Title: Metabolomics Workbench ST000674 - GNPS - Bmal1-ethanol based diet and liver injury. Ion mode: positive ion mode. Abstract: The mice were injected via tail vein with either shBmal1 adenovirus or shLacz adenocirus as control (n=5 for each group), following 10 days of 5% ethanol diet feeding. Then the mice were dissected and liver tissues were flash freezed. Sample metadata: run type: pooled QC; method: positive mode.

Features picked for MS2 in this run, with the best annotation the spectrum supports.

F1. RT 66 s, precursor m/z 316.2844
(281.2484,1.00) [C18H33O2+ loss of H2O + NH3]; (299.2586,0.43) [C18H35O3+ loss of NH3]; (263.2360,0.23) [C18H31O+ loss of 2 H2O + NH3]; (245.2278,0.12) [C18H29+ loss of H9NO3]; (253.2489,0.09); (316.2836,0.06) [C18H38NO3+ (precursor)];
(109.1026,0.05); (81.0728,0.05); (155.1439,0.05) [C10H19O+]; (95.0867,0.05) [C7H11+]
Result: Ion C18H38NO3+, likely [M+NH4]+ of C18H34O3; structure open. Estimated probability 0.98.
Possible structures for C18H34O3 [M+NH4]+ (probability): 10-Oxooctadecanoic acid, CCCCCCCCC(=O)CCCCCCCCC(=O)O, p=0.19; FA 18:1+1O, CCCCCCCCC1OC1CCCCCCCC(=O)O, p=0.13; 9-Oxooctadecanoic acid, CCCCCCCCCC(=O)CCCCCCCC(=O)O, p=0.10; 8-oxo-octadecanoic acid, CCCCCCCCCCC(=O)CCCCCCC(=O)O, p=0.03; 12-Oxooctadecanoic acid, CCCCCCC(=O)CCCCCCCCCCC(=O)O, p=0.03; something else, p=0.52

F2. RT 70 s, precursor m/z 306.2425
(219.1741,1.00) [C15H23O+ loss of C4H9NO]; (306.2402,0.16) [C19H32NO2+ (precursor)]; (203.1411,0.15)
Result: The ion is C19H32NO2+. Class: Benzene and substituted derivatives. Estimated probability 0.99.

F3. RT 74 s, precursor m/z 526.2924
(526.2925,1.00) [C27H45NO7P+ (precursor)]; (385.2744,0.49) [C25H37O3+]; (508.2811,0.12) [C27H43NO6P+ loss of H2O]; (354.2779,0.03)
Result: Fragments are those of a lysophosphatidylethanolamine. Mass fits LPE 22:6, C27H44NO7P, as [M+H]+.

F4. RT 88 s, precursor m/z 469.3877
(469.3877,1.00) [C28H53O5+ (precursor)]; (415.3560,0.73) [C28H47O2+ loss of 3 H2O]; (433.3671,0.72) [C28H49O3+ loss of 2 H2O]; (291.2307,0.16); (451.3803,0.12) [C28H51O4+ loss of H2O]; (367.3546,0.12);
(349.1652,0.11); (397.3477,0.11) [C28H45O+ loss of H8O4]; (349.3455,0.07) [C24H45O+]; (405.3731,0.04) [C27H49O2+ loss of CH2O2 + H2O]
Result: The ion is C28H53O5+. Estimated probability 0.94.

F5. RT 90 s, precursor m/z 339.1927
(189.1277,1.00) [C13H17O+]; (133.0648,0.57) [C9H9O+]; (158.9970,0.14); (339.1959,0.12) [C22H27O3+ (precursor)]; (98.9775,0.09); (219.0205,0.07);
(105.0710,0.06) [C8H9+]; (256.9619,0.06)
Result: The ion is C22H27O3+. Estimated probability 0.99.

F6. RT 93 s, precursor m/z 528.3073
(528.3107,1.00) [C27H47NO7P+ (precursor)]; (387.2898,0.35) [C25H39O3+]; (511.3140,0.08); (510.2991,0.07) [C27H45NO6P+ loss of H2O]; (510.4239,0.06); (93.0731,0.03);
(356.2772,0.03); (510.2788,0.02); (119.0818,0.02); (57.0382,0.02)
Result: Lipid: LPE 22:5 (C27H46NO7P, [M+H]+).

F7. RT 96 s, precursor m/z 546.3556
(546.3546,1.00) [C28H53NO7P+ (precursor)]; (184.0735,0.24) [C5H15NO4P+]; (528.3444,0.11) [C28H51NO6P+ loss of H2O]; (104.1078,0.05) [C5H14NO+]; (125.0002,0.01) [C2H6O4P+]
Result: Fragments are those of a lysophosphatidylcholine. Mass fits LPC 20:3, C28H52NO7P, as [M+H]+.

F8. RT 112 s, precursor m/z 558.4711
(281.2481,1.00) [C18H33O2+]; (317.2694,0.55) [C18H37O4+]; (523.4346,0.50) [C32H59O5+ loss of H2O + NH3]; (558.4731,0.43) [C32H64NO6+ (precursor)]; (505.4230,0.28) [C32H57O4+ loss of 2 H2O + NH3]; (299.2601,0.27) [C18H35O3+];
(541.4447,0.25) [C32H61O6+ loss of NH3]; (263.2367,0.22) [C18H31O+]; (225.1852,0.13) [C14H25O2+]; (261.2060,0.10) [C14H29O4+]
Result: Tentative composition C32H64NO6+. Estimated probability 0.89.

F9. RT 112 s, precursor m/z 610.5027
(575.4675,1.00) [C36H63O5+ loss of H2O + NH3]; (593.4781,0.66) [C36H65O6+ loss of NH3]; (557.4565,0.44) [C36H61O4+ loss of 2 H2O + NH3]; (610.5059,0.28) [C36H68NO6+ (precursor)]; (523.3621,0.21); (279.2310,0.13) [C18H31O2+];
(539.4417,0.09); (435.3496,0.09) [C27H47O4+]; (403.3600,0.08) [C27H47O2+]; (389.3419,0.07) [C26H45O2+]
Result: Ion C36H68NO6+, likely [M+NH4]+ of C36H64O6; structure open. Estimated probability 0.97.

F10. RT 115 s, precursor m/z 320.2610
(303.2338,1.00) [C20H31O2+ loss of NH3]; (267.2125,0.20) [C20H27+ loss of 2 H2O + NH3]; (175.1493,0.19) [C13H19+]; (285.2225,0.19) [C20H29O+ loss of H2O + NH3]; (91.0553,0.17) [C7H7+]; (145.1018,0.16) [C11H13+];
(131.0877,0.15); (93.0710,0.14) [C7H9+]; (183.1166,0.13); (105.0701,0.12) [C8H9+]
Result: The ion is C20H34NO2+. Estimated probability 1.00.

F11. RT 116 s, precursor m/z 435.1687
(435.1691,1.00) [C19H33O7P2+ (precursor)]; (229.0023,0.46) [C5H11O6P2+]; (183.0416,0.21); (379.1073,0.15) [C15H25O7P2+ loss of C4H8]; (165.0327,0.12); (117.0106,0.10);
(147.0209,0.08) [C5H8O3P+]; (361.0996,0.04); (159.0218,0.03) [C6H8O3P+]
Result: Ion C19H33O7P2+, likely [M+H]+ of C19H32O7P2; structure open. Class: Benzene and substituted derivatives. Estimated probability 0.94.
Possible structures for C19H32O7P2 [M+H]+ (probability): CC(C)(C)c1ccc(OP2OCC(CO)(COP(O)O)CO2)c(C(C)(C)C)c1 (in silico), p=0.20; something else, p=0.80

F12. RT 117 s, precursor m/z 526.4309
(526.4319,1.00) [C27H60NO8+ (precursor)]; (327.2022,0.53) [C14H31O8+]; (133.0862,0.14); (509.1863,0.14); (509.4061,0.09) [C27H57O8+ loss of NH3]; (89.0613,0.06);
(177.1123,0.06); (453.1237,0.06); (223.0524,0.02)
Result: Ion C27H60NO8+, likely [M+NH4]+ of C27H56O8; structure open. Class: Organooxygen compounds. Estimated probability 0.92.

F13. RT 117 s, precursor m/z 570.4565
(570.4575,1.00) [C29H64NO9+ (precursor)]; (371.2282,0.43) [C16H35O9+]; (133.0862,0.10) [C6H13O3+]; (553.4297,0.07) [C29H61O9+ loss of NH3]; (177.1121,0.06) [C8H17O4+]; (89.0614,0.05);
(511.2811,0.04); (327.2022,0.02) [C14H31O8+]
Result: Ion C29H64NO9+, likely [M+NH4]+ of C29H60O9; structure open. Class: Organooxygen compounds. Estimated probability 0.96.
Possible structures for C29H60O9 [M+NH4]+ (probability): CCCCCCCCCCCC(C)OCCOCCOCCOCCOCCOCCOCCOCCO, p=0.23; CCCCCCCCCCCCCOCCOCCOCCOCCOCCOCCOCCOCCO, p=0.06; CCCCCCC(CCCCCC)OCCOCCOCCOCCOCCOCCOCCOCCO (in silico), p=0.03; something else, p=0.68

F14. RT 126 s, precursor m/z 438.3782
(239.1493,1.00) [C10H23O6+]; (438.3797,0.87) [C23H52NO6+ (precursor)]; (421.3540,0.48) [C23H49O6+ loss of NH3]; (133.0855,0.27); (89.0608,0.16); (177.1117,0.07)
Result: Ion C23H52NO6+, likely [M+NH4]+ of C23H48O6; structure open. Class: Organooxygen compounds. Estimated probability 0.98.
Possible structures for C23H48O6 [M+NH4]+ (probability): 2-[2-[2-[2-(2-tridecoxyethoxy)ethoxy]ethoxy]ethoxy]ethanol, CCCCCCCCCCCCCOCCOCCOCCOCCOCCO, p=0.20; CCCCCCCCCCCC(C)OCCOCCOCCOCCOCCO (in silico), p=0.08; CC(C)CC(C)CCCC(C)CCOCCOCCOCCOCCOCCO, p=0.03; something else, p=0.69

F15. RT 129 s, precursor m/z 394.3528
(195.1225,1.00) [C8H19O5+]; (377.3271,0.70) [C21H45O5+ loss of NH3]; (394.3522,0.52) [C21H48NO5+ (precursor)]; (133.0862,0.18); (89.0610,0.17); (177.1120,0.06);
(151.0953,0.05)
Result: Ion C21H48NO5+, likely [M+NH4]+ of C21H44O5; structure open. Class: Organooxygen compounds. Estimated probability 0.95.
Possible structures for C21H44O5 [M+NH4]+ (probability): 2-[2-[2-(2-tridecoxyethoxy)ethoxy]ethoxy]ethanol, CCCCCCCCCCCCCOCCOCCOCCOCCO, p=0.26; 2-[2-[2-[2-(11-methyldodecoxy)ethoxy]ethoxy]ethoxy]ethanol, CC(C)CCCCCCCCCCOCCOCCOCCOCCO, p=0.03; something else, p=0.71

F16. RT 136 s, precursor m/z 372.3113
(263.2372,1.00) [C18H31O+]; (337.2740,0.76) [C21H37O3+ loss of H2O + NH3]; (245.2257,0.53) [C18H29+]; (355.2864,0.50) [C21H39O4+ loss of NH3]; (283.2615,0.45); (372.3132,0.35) [C21H42NO4+ (precursor)];
(355.1042,0.17); (81.0721,0.14); (95.0868,0.13); (123.1165,0.11) [C9H15+]
Result: [M+NH4]+ of MG 18:2, C21H38O4. Estimated probability 0.95.

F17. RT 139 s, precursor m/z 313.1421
(149.0231,1.00) [C8H5O3+]; (91.0543,0.94) [C7H7+]; (205.0807,0.12); (205.0903,0.11); (65.0426,0.05)
Result: [M+H]+ of C19H20O4: Benzyl butyl phthalate, CCCCOC(=O)c1ccccc1C(=O)OCc1ccccc1, or an isomer much like it. Class: Benzene and substituted derivatives. Estimated probability 0.97.
Possible structures for C19H20O4 [M+H]+ (probability): Benzyl butyl phthalate, CCCCOC(=O)c1ccccc1C(=O)OCc1ccccc1, p=0.42; something else, p=0.58

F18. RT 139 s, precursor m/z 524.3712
(524.3702,1.00) [C26H55NO7P+ (precursor)]; (184.0729,0.99) [C5H15NO4P+]; (506.3605,0.10) [C26H53NO6P+ loss of H2O]; (124.9999,0.04) [C2H6O4P+]
Result: The ion is C26H55NO7P+. Class: Glycerophospholipids. Estimated probability 1.00.

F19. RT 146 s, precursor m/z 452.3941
(239.1491,1.00) [C10H23O6+]; (452.3938,0.94) [C24H54NO6+ (precursor)]; (435.3687,0.42) [C24H51O6+ loss of NH3]; (133.0861,0.20); (89.0611,0.14); (177.1127,0.05)
Result: Ion C24H54NO6+, likely [M+NH4]+ of C24H50O6; structure open. Estimated probability 0.98.
Possible structures for C24H50O6 [M+NH4]+ (probability): CCCCCCCCCCCCCCOCCOCCOCCOCCOCCO, p=0.43; CCCCCCCCCCCCC(C)OCCOCCOCCOCCOCCO (in silico), p=0.05; something else, p=0.52

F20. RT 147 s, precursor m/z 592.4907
(557.4565,1.00) [C36H61O4+ loss of H2O + NH3]; (575.4658,0.72) [C36H63O5+ loss of NH3]; (539.4485,0.20) [C36H59O3+ loss of 2 H2O + NH3]; (461.3619,0.19) [C29H49O4+]; (403.3571,0.14) [C27H47O2+]; (279.2344,0.14);
(475.3784,0.12) [C30H51O4+]; (389.3390,0.12); (277.2177,0.07) [C18H29O2+]; (425.3428,0.04)
Result: Ion C36H66NO5+, likely [M+NH4]+ of C36H62O5; structure open. Estimated probability 0.91.

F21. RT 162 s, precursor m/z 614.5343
(281.2474,1.00) [C18H33O2+]; (317.2692,0.69) [C18H37O4+]; (579.4990,0.39) [C36H67O5+ loss of H2O + NH3]; (597.5075,0.33) [C36H69O6+ loss of NH3]; (614.5344,0.31) [C36H72NO6+ (precursor)]; (263.2373,0.27) [C18H31O+];
(299.2579,0.27) [C18H35O3+]; (561.4889,0.19) [C36H65O4+ loss of 2 H2O + NH3]; (245.2264,0.16) [C18H29+]
Result: Ion C36H72NO6+, likely [M+NH4]+ of C36H68O6; structure open. Estimated probability 0.91.

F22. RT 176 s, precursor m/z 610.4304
(610.4321,1.00) [C34H60NO8+ (precursor)]; (417.3732,0.74) [C28H49O2+]; (151.0754,0.37) [C9H11O2+]; (557.3841,0.22) [C34H53O6+ loss of 2 H2O + NH3]; (482.3741,0.10) [C32H50O3+•]; (593.4007,0.05);
(441.3716,0.05) [C30H49O2+]
Result: Ion C34H60NO8+, likely [M+NH4]+ of C34H56O8; structure open. Estimated probability 1.00.
Possible structures for C34H56O8 [M+NH4]+ (probability): Cc1c(OC2OC(C(=O)O)C(O)C(O)C2O)cc2c(c1C)OC(C)(CCCC(C)CCCC(C)CCCC(C)C)CC2 (in silico), p=0.19; something else, p=0.81

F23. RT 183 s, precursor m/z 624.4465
(431.3880,1.00) [C29H51O2+]; (624.4463,0.56) [C35H62NO8+ (precursor)]; (165.0905,0.34) [C10H13O2+]; (607.4202,0.14) [C35H59O8+ loss of NH3]
Result: Ion C35H62NO8+, likely [M+NH4]+ of C35H58O8; structure open. Class: Prenol lipids. Estimated probability 1.00.
Possible structures for C35H58O8 [M+NH4]+ (probability): Cc1c(C)c2c(c(C)c1OC1OC(C(=O)O)C(O)C(O)C1O)CCC(C)(CCCC(C)CCCC(C)CCCC(C)C)O2 (in silico), p=0.23; something else, p=0.77

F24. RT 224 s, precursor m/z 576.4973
(559.4715,1.00) [C36H63O4+ loss of NH3]; (576.5007,0.56) [C36H66NO4+ (precursor)]; (279.2319,0.30) [C18H31O2+]; (541.4594,0.15) [C36H61O3+ loss of H2O + NH3]; (523.4490,0.07) [C36H59O2+ loss of 2 H2O + NH3]
Result: Ion C36H66NO4+, likely [M+NH4]+ of C36H62O4; structure open. Estimated probability 0.95.

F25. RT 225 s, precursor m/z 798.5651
(780.5527,1.00) [C44H79NO8P+ loss of H2O]; (798.5651,0.33) [C44H81NO9P+ (precursor)]; (391.2822,0.29) [C24H39O4+]; (184.0727,0.17) [C5H15NO4P+]; (149.0217,0.05); (762.5459,0.04) [C44H77NO7P+ loss of 2 H2O]
Result: Ion C44H81NO9P+, likely [M+H]+ of C44H80NO9P; structure open. Class: Glycerophospholipids. Estimated probability 0.91.

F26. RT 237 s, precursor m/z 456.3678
(439.3418,1.00) [C26H47O5+ loss of NH3]; (456.3680,0.52) [C26H50NO5+ (precursor)]; (351.3266,0.46) [C23H43O2+]; (333.3150,0.43) [C23H41O+]; (315.3058,0.18) [C23H39+]; (361.3109,0.15) [C24H41O2+ loss of C2H9NO3];
(395.3532,0.07) [C25H47O3+ loss of CH3NO2]; (379.3214,0.07) [C24H43O3+ loss of C2H7NO2]; (421.3337,0.07) [C26H45O4+ loss of H2O + NH3]; (317.3199,0.06) [C23H41+]
Result: Ion C26H50NO5+, likely [M+NH4]+ of C26H46O5; structure open. Estimated probability 0.98.
Possible structures for C26H46O5 [M+NH4]+ (probability): CCCCCCCCCCCCCCCCCC=C1CC(CO)(COC(C)=O)OC1=O, p=0.46; something else, p=0.54

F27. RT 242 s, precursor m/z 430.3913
(430.3887,1.00) [C25H52NO4+ (precursor)]; (174.1495,0.13) [C9H20NO2+]; (297.2797,0.13) [C19H37O2+]; (156.1380,0.05) [C9H18NO+]; (413.3297,0.02); (98.0986,0.01);
(395.3048,0.01); (116.1090,0.01); (81.0678,0.01); (412.3858,0.01)
Result: Ion C25H52NO4+, likely [M+H]+ of C25H51NO4; structure open. Estimated probability 0.98.
Possible structures for C25H51NO4 [M+H]+ (probability): CCCCCCCCCCCCCCCC(=O)OC(C)CN(CC(C)O)CC(C)O (in silico), p=0.17; something else, p=0.83

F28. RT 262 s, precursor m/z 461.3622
(461.3641,1.00) [C29H49O4+ (precursor)]; (419.3507,0.57) [C27H47O3+ loss of C2H2O]; (443.3538,0.53) [C29H47O3+ loss of H2O]; (177.0551,0.16) [C10H9O3+]; (416.2193,0.15); (179.0691,0.14);
(119.0858,0.07) [C9H11+]; (149.0589,0.07) [C9H9O2+]; (120.0932,0.06) [C9H12+•]; (415.3487,0.05)
Result: The ion is C29H49O4+. Class: Prenol lipids. Estimated probability 0.99.
Possible structures for C29H48O4 [M+H]+ (probability): Cc1c(C)c2c(c(C(=O)O)c1O)CCC(C)(CCCC(C)CCCC(C)CCCC(C)C)O2, p=0.27; Cc1c(O)c(C)c(C(=O)O)c2c1CCC(C)(CCCC(C)CCCC(C)CCCC(C)C)O2, p=0.23; Cc1c(O)c(C(=O)O)c(C)c2c1CCC(C)(CCCC(C)CCCC(C)CCCC(C)C)O2 (in silico), p=0.05; CCCCCCCCCCCCCCCCC1(C)CCc2c(c(C)c(C)c(O)c2C(=O)O)O1, p=0.04; something else, p=0.41

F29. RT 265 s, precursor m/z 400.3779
(400.3767,1.00) [C24H50NO3+ (precursor)]; (88.1129,0.61) [C5H14N+]; (383.3505,0.12) [C24H47O3+ loss of NH3]; (300.1725,0.12); (299.1621,0.11); (325.3057,0.11);
(382.3732,0.07); (116.1072,0.06) [C6H14NO+]; (271.1494,0.06); (199.0731,0.04)
Result: Ion C24H50NO3+, likely [M+H]+ of C24H49NO3; structure open. Class: Fatty Acyls. Estimated probability 0.92.
Possible structures for C24H49NO3 [M+H]+ (probability): N,N-bis(3-hydroxypropyl)octadecanamide, CCCCCCCCCCCCCCCCCC(=O)N(CCCO)CCCO, p=0.10; N,N-bis(2-hydroxypropyl)octadecanamide, CCCCCCCCCCCCCCCCCC(=O)N(CC(C)O)CC(C)O, p=0.04; something else, p=0.86

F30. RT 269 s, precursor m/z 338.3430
(338.3414,1.00) [C22H44NO+ (precursor)]; (321.3141,0.20) [C22H41O+ loss of NH3]; (303.3040,0.11) [C22H39+ loss of H2O + NH3]; (83.0867,0.05); (69.0720,0.05); (97.1015,0.04) [C7H13+];
(135.1160,0.04) [C10H15+]; (149.1322,0.03) [C11H17+]; (121.1005,0.03) [C9H13+]; (95.0870,0.03)
Result: The ion is C22H44NO+. Class: Fatty Acyls. Estimated probability 1.00.

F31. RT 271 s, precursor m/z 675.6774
(338.3416,1.00) [C22H44NO+]; (675.6748,0.41) [C44H87N2O2+ (precursor)]; (321.3149,0.14) [C22H41O+]; (303.3048,0.07) [C22H39+]
Result: The ion is C44H87N2O2+. Class: Fatty Acyls. Estimated probability 0.98.

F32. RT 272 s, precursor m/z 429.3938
(411.3849,1.00) [C26H51O3+ loss of H2O]; (109.1015,0.67) [C8H13+]; (393.3720,0.41) [C26H49O2+ loss of 2 H2O]; (429.3929,0.23) [C26H53O4+ (precursor)]; (127.1120,0.10) [C8H15O+]; (267.2698,0.08) [C18H35O+];
(67.0573,0.07)
Result: Ion C26H53O4+, likely [M+H]+ of C26H52O4; structure open. Estimated probability 1.00.

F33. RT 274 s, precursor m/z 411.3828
(109.1018,1.00) [C8H13+]; (411.3860,0.83) [C26H51O3+ (precursor)]; (67.0556,0.22); (127.1133,0.12); (393.3801,0.10); (394.2894,0.08);
(151.0317,0.08); (74.0987,0.07); (107.0853,0.06) [C8H11+]; (85.1070,0.05)
Result: The ion is C26H51O3+. This ion alone may not settle the call. Estimated probability 0.93.

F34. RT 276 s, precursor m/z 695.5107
(695.5097,1.00) [C37H73N2NaO6P+ (precursor)]; (636.4339,0.28) [C34H64NNaO6P+ loss of C3H9N]; (512.4445,0.21); (74.0991,0.10); (580.5430,0.05); (621.3122,0.03);
(622.3149,0.03); (509.1778,0.02); (75.1014,0.01); (565.2488,0.01)
Result: Ion C37H73N2NaO6P+, likely [M+Na]+ of C37H73N2O6P; structure open. Class: Sphingolipids. Estimated probability 0.97.

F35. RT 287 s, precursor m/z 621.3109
(621.3108,1.00) [C33H51O7P2+ (precursor)]; (509.1863,0.35) [C25H35O7P2+]; (565.2487,0.24) [C29H43O7P2+ loss of C4H8]; (453.1230,0.11) [C21H27O7P2+]; (223.0520,0.07) [C11H12O3P+]; (335.1778,0.07);
(279.1151,0.06) [C15H20O3P+]; (271.2058,0.04) [C19H27O+]; (397.0615,0.02) [C17H19O7P2+]; (433.1563,0.02) [C19H31O7P2+]
Result: Ion C33H51O7P2+, likely [M+H]+ of C33H50O7P2; structure open. Estimated probability 0.94.
Possible structures for C33H50O7P2 [M+H]+ (probability): CC(C)(C)c1ccc(OP2OCC3(CO2)COP(=O)(Oc2ccc(C(C)(C)C)cc2C(C)(C)C)OC3)c(C(C)(C)C)c1, p=0.30; CC(C)(C)c1ccc(OP2(=O)OCC3(CO2)COP(=O)(c2ccc(C(C)(C)C)cc2C(C)(C)C)OC3)c(C(C)(C)C)c1 (in silico), p=0.04; something else, p=0.66

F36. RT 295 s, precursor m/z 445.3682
(445.3682,1.00) [C29H49O3+ (precursor)]; (417.3729,0.21) [C28H49O2+ loss of CO]; (403.3576,0.10) [C27H47O2+ loss of C2H2O]; (427.3569,0.09) [C29H47O2+ loss of H2O]; (385.3495,0.08) [C27H45O+ loss of C2H4O2]; (137.0594,0.07) [C8H9O2+];
(305.2079,0.06); (249.1860,0.04) [C16H25O2+]; (399.3506,0.04); (151.0731,0.04)
Result: The ion is C29H49O3+. Estimated probability 0.97.
Possible structures for C29H48O3 [M+H]+ (probability): CC(=O)Oc1cc(C)c2c(c1)CCC(C)(CCCC(C)CCCC(C)CCCC(C)C)O2, p=0.10; CC(=CCC1=C(C)C(=O)C2(C)OC2(C)C1=O)CCCC(C)CCCC(C)CCCC(C)C, p=0.04; something else, p=0.86

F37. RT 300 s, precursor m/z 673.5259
(184.0745,1.00) [C5H15NO4P+]; (522.3815,0.17); (656.4432,0.14); (601.4699,0.10) [C33H66N2O5P+ loss of C4H8O]; (335.2191,0.08); (638.5020,0.07);
(211.1389,0.06); (391.2571,0.05)
Result: SM 32:2;O2, C37H73N2O6P, [M+H]+; sphingomyelin by its class-specific fragments.

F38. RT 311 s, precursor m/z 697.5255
(697.5247,1.00) [C37H75N2NaO6P+ (precursor)]; (638.4517,0.40) [C34H66NNaO6P+ loss of C3H9N]; (514.4592,0.26)
Result: [M+Na]+ of SM 32:1;O2, C37H75N2O6P. Estimated probability 0.96.
